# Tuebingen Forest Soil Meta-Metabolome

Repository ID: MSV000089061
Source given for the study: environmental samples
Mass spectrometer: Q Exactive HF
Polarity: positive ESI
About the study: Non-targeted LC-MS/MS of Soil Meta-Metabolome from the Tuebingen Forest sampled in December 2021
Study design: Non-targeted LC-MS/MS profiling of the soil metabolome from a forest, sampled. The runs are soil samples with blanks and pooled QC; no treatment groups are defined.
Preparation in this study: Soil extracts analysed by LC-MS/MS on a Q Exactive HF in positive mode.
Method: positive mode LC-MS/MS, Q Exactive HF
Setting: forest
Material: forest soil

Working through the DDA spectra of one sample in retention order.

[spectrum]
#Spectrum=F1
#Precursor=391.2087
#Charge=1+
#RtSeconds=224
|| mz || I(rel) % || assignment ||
|| 57.0709 || 1 ||  ||
|| 74.0970 || 8 ||  ||
|| 81.0709 || 1 ||  ||
|| 89.0605 || 1 ||  ||
|| 93.0707 || 1 ||  ||
|| 95.0864 || 1 ||  ||
|| 99.0449 || 1 ||  ||
|| 105.0705 || 1 ||  ||
|| 107.0865 || 1 ||  ||
|| 109.0656 || 1 ||  ||
|| 147.0810 || 1 ||  ||
|| 149.0238 || 1 ||  ||
|| 149.0959 || 1 ||  ||
|| 183.1165 || 1 ||  ||
|| 195.1176 || 1 ||  ||
|| 329.2091 || 3 || C19H30NaO3+ loss of CH2O3 ||
|| 330.2144 || 1 ||  ||
|| 355.1880 || 1 ||  ||
|| 373.1983 || 45 || C20H30NaO5+ loss of H2O ||
|| 374.2002 || 11 ||  ||
|| 375.2070 || 2 ||  ||
|| 391.2086 || 100 || C20H32NaO6+ precursor ||
Annotation: C20H32NaO6+; most likely C20H32O6 as [M+Na]+. No structure assigned.

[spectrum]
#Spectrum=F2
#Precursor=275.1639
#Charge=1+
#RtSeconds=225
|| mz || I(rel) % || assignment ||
|| 69.0705 || 6 || C5H9+ ||
|| 81.0704 || 6 || C6H9+ loss of C11H14O3 ||
|| 95.0859 || 14 || C7H11+ loss of C10H12O3 ||
|| 97.0651 || 17 || C6H9O+ loss of C11H14O2 ||
|| 107.0494 || 62 || C7H7O+ loss of C10H16O2 ||
|| 109.0650 || 9 || C7H9O+ loss of C10H14O2 ||
|| 109.1014 || 33 || C8H13+ loss of C9H10O3 ||
|| 121.0648 || 18 || C8H9O+ loss of C9H14O2 ||
|| 133.0647 || 36 || C9H9O+ loss of C8H14O2 ||
|| 147.0803 || 89 || C10H11O+ loss of C7H12O2 ||
|| 148.0837 || 11 ||  ||
|| 159.0803 || 30 || C11H11O+ loss of C6H12O2 ||
|| 161.0961 || 8 || C11H13O+ loss of C6H10O2 ||
|| 171.1168 || 6 || C13H15+ loss of C4H8O3 ||
|| 173.0959 || 38 || C12H13O+ loss of C5H10O2 ||
|| 176.1193 || 5 ||  ||
|| 201.1274 || 6 || C14H17O+ loss of C3H6O2 ||
|| 211.1479 || 7 || C16H19+ loss of CH2O2 + H2O ||
|| 229.1584 || 51 || C16H21O+ loss of CH2O2 ||
|| 230.1621 || 11 ||  ||
|| 257.1532 || 5 || C17H21O2+ loss of H2O ||
|| 275.1637 || 100 || C17H23O3+ precursor ||
Annotation: The ion is C17H23O3+. Likely class: Prenol lipids.

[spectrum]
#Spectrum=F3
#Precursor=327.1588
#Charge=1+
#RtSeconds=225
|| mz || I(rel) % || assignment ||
|| 74.0970 || 35 ||  ||
|| 81.0704 || 11 || C6H9+ ||
|| 93.0702 || 8 || C7H9+ ||
|| 95.0860 || 9 || C7H11+ ||
|| 105.0702 || 8 || C8H9+ ||
|| 107.0859 || 9 || C8H11+ ||
|| 109.0650 || 9 || C7H9O+ ||
|| 119.0853 || 7 || C9H11+ ||
|| 121.0650 || 8 || C8H9O+ ||
|| 121.1012 || 8 ||  ||
|| 131.0493 || 15 || C9H7O+ loss of C11H16O3 ||
|| 133.0647 || 33 || C9H9O+ loss of C11H14O3 ||
|| 135.0807 || 11 || C9H11O+ loss of C11H12O3 ||
|| 137.0596 || 100 || C8H9O2+ loss of C12H14O2 ||
|| 138.0627 || 8 ||  ||
|| 145.0644 || 9 || C10H9O+ loss of C10H14O3 ||
|| 151.0751 || 11 || C9H11O2+ loss of C11H12O2 ||
|| 163.0752 || 55 || C10H11O2+ loss of C10H12O2 ||
|| 187.1117 || 8 || C13H15O+ loss of C7H8O3 ||
|| 219.0649 || 13 || C12H11O4+ loss of C8H12 ||
|| 223.0871 || 9 ||  ||
|| 311.1145 || 15 ||  ||
Annotation: The ion is C20H23O4+.

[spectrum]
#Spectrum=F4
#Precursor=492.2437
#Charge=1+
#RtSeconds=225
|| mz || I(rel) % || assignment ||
|| 57.0342 || 6 || C3H5O+ ||
|| 71.0497 || 72 || C4H7O+ ||
|| 72.0531 || 4 ||  ||
|| 73.0290 || 2 ||  ||
|| 74.0969 || 6 ||  ||
|| 75.0446 || 5 || C3H7O2+ ||
|| 83.0496 || 12 || C5H7O+ ||
|| 85.0289 || 100 || C4H5O2+ ||
|| 86.0322 || 4 ||  ||
|| 87.0445 || 2 ||  ||
|| 97.0288 || 3 ||  ||
|| 99.0446 || 1 ||  ||
|| 111.0443 || 7 || C6H7O2+ ||
|| 127.0390 || 3 ||  ||
|| 129.0546 || 48 || C6H9O3+ ||
|| 130.0579 || 3 ||  ||
|| 145.0498 || 2 ||  ||
|| 147.0651 || 15 || C6H11O4+ ||
|| 149.0960 || 8 || C10H13O+ ||
|| 164.0919 || 2 ||  ||
|| 167.1066 || 15 || C10H15O2+ ||
|| 295.1546 || 2 ||  ||
Annotation: C22H38NO11+; most likely C22H34O11 as [M+NH4]+. No structure assigned. Likely class: Organooxygen compounds.

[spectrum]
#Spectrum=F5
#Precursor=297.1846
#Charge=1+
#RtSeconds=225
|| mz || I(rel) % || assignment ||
|| 69.0705 || 26 || C5H9+ ||
|| 95.0859 || 7 || C7H11+ ||
|| 107.0858 || 7 || C8H11+ loss of C12H14O2 ||
|| 115.0756 || 8 || C6H11O2+ loss of C14H14 ||
|| 131.0855 || 9 ||  ||
|| 145.1011 || 35 ||  ||
|| 155.0855 || 12 || C12H11+ loss of C8H14O2 ||
|| 157.1012 || 9 || C12H13+ loss of C8H12O2 ||
|| 169.1010 || 11 || C13H13+ loss of C7H12O2 ||
|| 181.1010 || 12 || C14H13+ loss of C6H12O2 ||
|| 183.1167 || 18 || C14H15+ loss of C6H10O2 ||
|| 195.1167 || 100 || C15H15+ loss of C5H10O2 ||
|| 196.1212 || 22 ||  ||
|| 197.1324 || 17 || C15H17+ loss of C5H8O2 ||
|| 209.1325 || 21 || C16H17+ loss of C4H8O2 ||
|| 223.1482 || 7 || C17H19+ loss of C3H6O2 ||
|| 236.1554 || 16 || C18H20+• ||
|| 237.1626 || 8 ||  ||
|| 251.1792 || 60 || C19H23+ loss of CH2O2 ||
|| 252.1830 || 15 ||  ||
|| 282.1613 || 9 ||  ||
|| 297.1846 || 70 || C20H25O2+ precursor ||
Annotation: The ion is C20H25O2+. Likely class: Prenol lipids.
